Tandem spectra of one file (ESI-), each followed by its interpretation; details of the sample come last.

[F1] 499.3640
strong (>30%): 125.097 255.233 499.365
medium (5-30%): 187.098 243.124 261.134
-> Composition C28H51O7-; not identified further. Class: Glycerolipids.
Peak assignments: 499.365 C28H51O7- precursor; 261.134 C12H21O6-; 255.233 C16H31O2-; 243.124 C12H19O5-; 187.098 C9H15O4-; 125.097 C8H13O-

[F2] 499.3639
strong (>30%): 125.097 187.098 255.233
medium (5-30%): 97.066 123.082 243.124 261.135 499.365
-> Composition C28H51O7-; not identified further. Class: Glycerolipids.
Peak assignments: 499.365 C28H51O7- precursor; 261.135 C12H21O6-; 255.233 C16H31O2-; 243.124 C12H19O5-; 187.098 C9H15O4-; 125.097 C8H13O-; 123.082 C8H11O-; 97.066 C6H9O-

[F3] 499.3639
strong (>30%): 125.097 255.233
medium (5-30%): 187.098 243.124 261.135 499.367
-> Composition C28H51O7-; not identified further. Class: Glycerolipids.
Peak assignments: 499.367 C28H51O7- precursor; 261.135 C12H21O6-; 255.233 C16H31O2-; 243.124 C12H19O5-; 187.098 C9H15O4-; 125.097 C8H13O-

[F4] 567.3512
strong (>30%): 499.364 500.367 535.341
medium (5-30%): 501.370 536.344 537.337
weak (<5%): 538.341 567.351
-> Composition C29H52NaO9-; not identified further. Class: Glycerolipids. This ion alone may not settle the call.
Peak assignments: 567.351 C29H52NaO9- precursor; 499.364 C28H51O7- (CHNaO2 lost)

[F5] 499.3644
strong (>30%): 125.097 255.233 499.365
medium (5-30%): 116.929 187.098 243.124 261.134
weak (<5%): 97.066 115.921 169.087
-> Composition C28H51O7-; not identified further. Class: Glycerolipids.
Peak assignments: 499.365 C28H51O7- precursor; 261.134 C12H21O6-; 255.233 C16H31O2-; 243.124 C12H19O5-; 187.098 C9H15O4-; 169.087 C9H13O3-; 125.097 C8H13O-; 97.066 C6H9O-

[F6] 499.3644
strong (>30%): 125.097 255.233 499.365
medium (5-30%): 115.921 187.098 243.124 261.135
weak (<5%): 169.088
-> Composition C28H51O7-; not identified further. Class: Glycerolipids.
Peak assignments: 499.365 C28H51O7- precursor; 261.135 C12H21O6-; 255.233 C16H31O2-; 243.124 C12H19O5-; 187.098 C9H15O4-; 169.088 C9H13O3-; 125.097 C8H13O-

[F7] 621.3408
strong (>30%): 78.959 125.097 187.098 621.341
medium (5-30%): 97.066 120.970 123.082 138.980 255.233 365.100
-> C30H54O11P-; most likely C30H55O11P as [M-H]-. No structure assigned. Class: Glycerophospholipids.
Peak assignments: 621.341 C30H54O11P- precursor; 365.100 C14H22O9P-; 255.233 C16H31O2-; 187.098 C9H15O4-; 138.980 C2H4O5P-; 125.097 C8H13O-; 123.082 C8H11O-; 120.970 C2H2O4P-; 97.066 C6H9O-; 78.959 O3P-

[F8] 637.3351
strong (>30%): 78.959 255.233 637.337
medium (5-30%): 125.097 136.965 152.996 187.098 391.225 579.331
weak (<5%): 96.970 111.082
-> C30H54O12P-; most likely C30H55O12P as [M-H]-. No structure assigned. Class: Glycerophospholipids.
Possible structures for C30H55O12P [M-H]- (probability): 19% CCCCCCCCCCCCCCCC(=O)OCC(COP(=O)(O)OCC(=O)O)OC(=O)CCCCCCCC(=O)O (in silico); 81% none of these
Peak assignments: 637.337 C30H54O12P- precursor; 579.331 C28H52O10P- (C2H2O2 lost); 391.225 C19H36O6P-; 255.233 C16H31O2-; 187.098 C9H15O4-; 152.996 C3H6O5P-; 136.965 C2H2O5P-; 125.097 C8H13O-; 78.959 O3P-

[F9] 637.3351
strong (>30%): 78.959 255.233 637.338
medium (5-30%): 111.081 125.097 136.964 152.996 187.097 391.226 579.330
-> C30H54O12P-; most likely C30H55O12P as [M-H]-. No structure assigned. Class: Glycerophospholipids.
Possible structures for C30H55O12P [M-H]- (probability): 19% CCCCCCCCCCCCCCCC(=O)OCC(COP(=O)(O)OCC(=O)O)OC(=O)CCCCCCCC(=O)O (in silico); 81% none of these
Peak assignments: 637.338 C30H54O12P- precursor; 579.330 C28H52O10P- (C2H2O2 lost); 391.226 C19H36O6P-; 255.233 C16H31O2-; 187.097 C9H15O4-; 152.996 C3H6O5P-; 136.964 C2H2O5P-; 125.097 C8H13O-; 111.081 C7H11O-; 78.959 O3P-

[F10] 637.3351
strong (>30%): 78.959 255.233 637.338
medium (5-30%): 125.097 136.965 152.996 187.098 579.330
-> C30H54O12P-; most likely C30H55O12P as [M-H]-. No structure assigned. Class: Glycerophospholipids.
Possible structures for C30H55O12P [M-H]- (probability): 19% CCCCCCCCCCCCCCCC(=O)OCC(COP(=O)(O)OCC(=O)O)OC(=O)CCCCCCCC(=O)O (in silico); 81% none of these
Peak assignments: 637.338 C30H54O12P- precursor; 579.330 C28H52O10P- (C2H2O2 lost); 255.233 C16H31O2-; 187.098 C9H15O4-; 152.996 C3H6O5P-; 136.965 C2H2O5P-; 125.097 C8H13O-; 78.959 O3P-

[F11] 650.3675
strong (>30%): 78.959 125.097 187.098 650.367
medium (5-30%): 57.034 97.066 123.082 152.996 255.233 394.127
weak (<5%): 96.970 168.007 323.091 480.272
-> C31H57NO11P-; most likely C31H58NO11P as [M-H]-. No structure assigned. Class: Glycerophospholipids.
Possible structures for C31H58NO11P [M-H]- (probability): 19% CCCCCCCCCCCCCCCC(=O)OCC(COP(=O)(O)OCCNC=O)OC(=O)CCCCCCCC(=O)O (in silico); 81% none of these
Peak assignments: 650.367 C31H57NO11P- precursor; 394.127 C15H25NO9P-; 255.233 C16H31O2-; 187.098 C9H15O4-; 152.996 C3H6O5P-; 125.097 C8H13O-; 123.082 C8H11O-; 97.066 C6H9O-; 78.959 O3P-; 57.034 C3H5O-

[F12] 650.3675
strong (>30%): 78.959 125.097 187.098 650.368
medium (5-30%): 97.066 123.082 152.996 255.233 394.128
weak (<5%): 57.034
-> C31H57NO11P-; most likely C31H58NO11P as [M-H]-. No structure assigned. Class: Glycerophospholipids.
Possible structures for C31H58NO11P [M-H]- (probability): 19% CCCCCCCCCCCCCCCC(=O)OCC(COP(=O)(O)OCCNC=O)OC(=O)CCCCCCCC(=O)O (in silico); 81% none of these
Peak assignments: 650.368 C31H57NO11P- precursor; 394.128 C15H25NO9P-; 255.233 C16H31O2-; 187.098 C9H15O4-; 152.996 C3H6O5P-; 125.097 C8H13O-; 123.082 C8H11O-; 97.066 C6H9O-; 78.959 O3P-; 57.034 C3H5O-
